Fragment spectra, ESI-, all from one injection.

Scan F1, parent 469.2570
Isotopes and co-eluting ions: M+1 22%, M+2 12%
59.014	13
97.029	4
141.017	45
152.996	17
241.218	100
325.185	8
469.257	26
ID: lysophosphatidylglycerol; LPG 15:0; C21H43O9P; [M-H]-. The spectrum gives chain length, not branching or attachment site. RT 507 s. Collision energy 30.
Fragment ions: m/z 469.257 precursor | m/z 241.218 C15H29O2- | m/z 152.996 C3H6O5P- | m/z 97.029 C5H5O2- | m/z 59.014 C2H3O2-

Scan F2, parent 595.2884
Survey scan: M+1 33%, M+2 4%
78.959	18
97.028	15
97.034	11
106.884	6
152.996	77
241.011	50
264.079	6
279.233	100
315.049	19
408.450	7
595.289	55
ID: Level 3: LPI 18:2 | C27H49O12P | [M-H]-. Double-bond position and branching are not determined. RT 513 s. Collision energy 30.
Fragment ions: m/z 595.289 precursor | m/z 279.233 C18H31O2- | m/z 241.011 C6H10O8P- | m/z 152.996 C3H6O5P- | m/z 78.959 O3P-

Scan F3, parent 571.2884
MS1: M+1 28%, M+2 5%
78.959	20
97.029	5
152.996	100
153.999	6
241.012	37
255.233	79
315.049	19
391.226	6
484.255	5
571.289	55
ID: [M-H]- of LPI 16:0, C25H49O12P (rule-based lipid annotation). RT 523 s. Collision energy 30.
Fragment ions: m/z 571.289 precursor | m/z 391.226 C19H36O6P- | m/z 315.049 C9H16O10P- | m/z 255.233 C16H31O2- | m/z 241.012 C6H10O8P- | m/z 152.996 C3H6O5P- | m/z 97.029 C5H5O2- | m/z 78.959 O3P-

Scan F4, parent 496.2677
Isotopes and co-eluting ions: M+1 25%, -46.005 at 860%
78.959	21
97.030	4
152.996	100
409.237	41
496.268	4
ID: The ion is C22H43NO9P-. Likely class: Glycerophospholipids. RT 523 s. Collision energy 30.
Fragment ions: m/z 496.268 precursor | m/z 409.237 C19H38O7P- | m/z 152.996 C3H6O5P- | m/z 97.030 C5H5O2- | m/z 78.959 O3P-

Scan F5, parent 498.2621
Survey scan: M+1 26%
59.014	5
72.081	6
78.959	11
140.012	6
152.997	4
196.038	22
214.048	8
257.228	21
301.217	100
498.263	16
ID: [M-H]- of LPE 20:5, C25H42NO7P (rule-based lipid annotation). The chain is known only by its carbons and double bonds. RT 528 s. Collision energy 30.
Fragment ions: m/z 498.263 precursor | m/z 301.217 C20H29O2- | m/z 257.228 C19H29- | m/z 214.048 C5H13NO6P- | m/z 196.038 C5H11NO5P- | m/z 152.997 C3H6O5P- | m/z 140.012 C2H7NO4P- | m/z 78.959 O3P- | m/z 59.014 C2H3O2-

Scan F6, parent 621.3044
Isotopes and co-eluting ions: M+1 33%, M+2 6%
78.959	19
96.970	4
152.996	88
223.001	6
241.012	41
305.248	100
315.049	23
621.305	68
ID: Level 3: LPI 20:3 | C29H51O12P | [M-H]-. Double-bond position and branching are not determined. RT 529 s. Collision energy 30.
Fragment ions: m/z 621.305 precursor | m/z 305.248 C20H33O2- | m/z 241.012 C6H10O8P- | m/z 223.001 C6H8O7P- | m/z 152.996 C3H6O5P- | m/z 96.970 H2O4P- | m/z 78.959 O3P-

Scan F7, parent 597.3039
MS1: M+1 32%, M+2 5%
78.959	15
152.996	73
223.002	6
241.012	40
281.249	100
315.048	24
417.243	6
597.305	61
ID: lysophosphatidylinositol; LPI 18:1; C27H51O12P; [M-H]-. Double-bond position and branching are not determined. RT 529 s. Collision energy 30.
Fragment ions: m/z 597.305 precursor | m/z 417.243 C21H38O6P- | m/z 315.048 C9H16O10P- | m/z 281.249 C18H33O2- | m/z 241.012 C6H10O8P- | m/z 223.002 C6H8O7P- | m/z 152.996 C3H6O5P- | m/z 78.959 O3P-

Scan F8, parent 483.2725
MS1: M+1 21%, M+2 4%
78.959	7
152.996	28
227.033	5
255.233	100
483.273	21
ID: LPG 16:0, C22H45O9P, [M-H]-; lysophosphatidylglycerol by its class-specific fragments. RT 530 s. Collision energy 30.
Fragment ions: m/z 483.273 precursor | m/z 255.233 C16H31O2- | m/z 227.033 C6H12O7P- | m/z 152.996 C3H6O5P- | m/z 78.959 O3P-

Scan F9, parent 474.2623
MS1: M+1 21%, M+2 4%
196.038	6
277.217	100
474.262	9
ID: Lipid: LPE 18:3 (C23H42NO7P, [M-H]-). RT 530 s. Collision energy 30.
Fragment ions: m/z 474.262 precursor | m/z 277.217 C18H29O2- | m/z 196.038 C5H11NO5P-

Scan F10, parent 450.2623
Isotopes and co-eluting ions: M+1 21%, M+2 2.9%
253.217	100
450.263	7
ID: [M-H]- of LPE 16:1, C21H42NO7P (rule-based lipid annotation). Double-bond position and branching are not determined. RT 531 s. Collision energy 30.
Fragment ions: m/z 450.263 precursor | m/z 253.217 C16H29O2-

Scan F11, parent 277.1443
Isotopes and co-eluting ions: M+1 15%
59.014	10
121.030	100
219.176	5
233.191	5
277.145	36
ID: C16H21O4-; most likely C16H22O4 as [M-H]-. No structure assigned. Likely class: Benzene and substituted derivatives. RT 532 s. Collision energy 30.
Chance of each structure for C16H22O4 [M-H]-: 7% Mono(2-ethylhexyl) terephthalate, CCCCC(CC)COC(=O)c1ccc(C(=O)O)cc1 | 5% 3-(2-ethylhexoxycarbonyl)benzoic acid, CCCCC(CC)COC(=O)c1cccc(C(=O)O)c1 | 88% other
Fragment ions: m/z 277.145 precursor | m/z 121.030 C7H5O2- | m/z 59.014 C2H3O2-

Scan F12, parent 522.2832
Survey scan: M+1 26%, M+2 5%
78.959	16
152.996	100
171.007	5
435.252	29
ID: Lipid LPS 18:1 (C24H46NO9P, [M-H]-); chains and positions are not fixed. RT 533 s. Collision energy 30.
Fragment ions: m/z 435.252 C21H40O7P- | m/z 171.007 C3H8O6P- | m/z 152.996 C3H6O5P- | m/z 78.959 O3P-

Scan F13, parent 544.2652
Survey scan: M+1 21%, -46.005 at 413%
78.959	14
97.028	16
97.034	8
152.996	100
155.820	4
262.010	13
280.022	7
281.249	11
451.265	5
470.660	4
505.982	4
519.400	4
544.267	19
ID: The ion is C24H44NNaO9P-. This ion alone may not settle the call. RT 537 s. Collision energy 30.
Fragment ions: m/z 544.267 precursor | m/z 281.249 C18H33O2- | m/z 262.010 C6H10NNaO7P- | m/z 97.028 C3H6NaO2- | m/z 78.959 O3P-

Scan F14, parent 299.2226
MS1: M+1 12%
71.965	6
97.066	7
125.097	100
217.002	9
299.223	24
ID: C17H31O4-; most likely C17H32O4 as [M-H]-. No structure assigned. RT 546 s. Collision energy 30.
Chance of each structure for C17H32O4 [M-H]-: 14% 9-(6-methylheptoxy)-9-oxononanoic acid, CC(C)CCCCCOC(=O)CCCCCCCC(=O)O | 7% 9-octoxy-9-oxononanoic acid, CCCCCCCCOC(=O)CCCCCCCC(=O)O (in silico) | 79% other
Fragment ions: m/z 299.223 precursor | m/z 125.097 C8H13O- | m/z 97.066 C6H9O-

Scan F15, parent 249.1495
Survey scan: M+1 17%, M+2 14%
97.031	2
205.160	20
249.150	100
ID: The ion is C15H21O3-. RT 548 s. Collision energy 30.
Fragment ions: m/z 249.150 precursor | m/z 205.160 C14H21O-

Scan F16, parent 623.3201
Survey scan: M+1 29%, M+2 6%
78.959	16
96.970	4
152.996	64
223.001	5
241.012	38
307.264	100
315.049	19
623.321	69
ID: [M-H]- of LPI 20:2, C29H53O12P (rule-based lipid annotation). RT 550 s. Collision energy 30.
Fragment ions: m/z 623.321 precursor | m/z 315.049 C9H16O10P- | m/z 307.264 C20H35O2- | m/z 241.012 C6H10O8P- | m/z 223.001 C6H8O7P- | m/z 152.996 C3H6O5P- | m/z 96.970 H2O4P- | m/z 78.959 O3P-

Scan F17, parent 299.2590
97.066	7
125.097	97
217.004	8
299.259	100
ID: C18H35O3-; most likely C18H36O3 as [M-H]-. No structure assigned. Likely class: Fatty Acyls. RT 551 s. Collision energy 30.
Fragment ions: m/z 299.259 precursor | m/z 125.097 C8H13O- | m/z 97.066 C6H9O-

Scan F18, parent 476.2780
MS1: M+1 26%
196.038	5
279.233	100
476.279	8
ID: Fragments are those of a lysophosphatidylethanolamine. Mass fits LPE 18:2, C23H44NO7P, as [M-H]-. Double-bond position and branching are not determined. RT 551 s. Collision energy 30.
Fragment ions: m/z 476.279 precursor | m/z 279.233 C18H31O2- | m/z 196.038 C5H11NO5P-

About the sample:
Sample origin: Mus musculus
Mass spectrometer: Thermo Q Exactive Plus Orbitrap
Study design: Mouse N2A cells lacking Piezo1 were transfected with an empty tdTomato vector (mock), TMEM120A or TMEM120B. Lipid profiles were compared to test whether TMEM120A changes cellular lipid content, which could explain its inhibition of PIEZO2 channels.
Run details: material: Neuro2A cells; method: negative ionization, reversed phase lipidomics; strain: N2A Piezo1 knockout cell line; time: 48 hours after transfection; chromatography: Reversed phase; Agilent InfinityLab Poroshell 120 EC-C18 (100 x 3mm,2.7um)
Title: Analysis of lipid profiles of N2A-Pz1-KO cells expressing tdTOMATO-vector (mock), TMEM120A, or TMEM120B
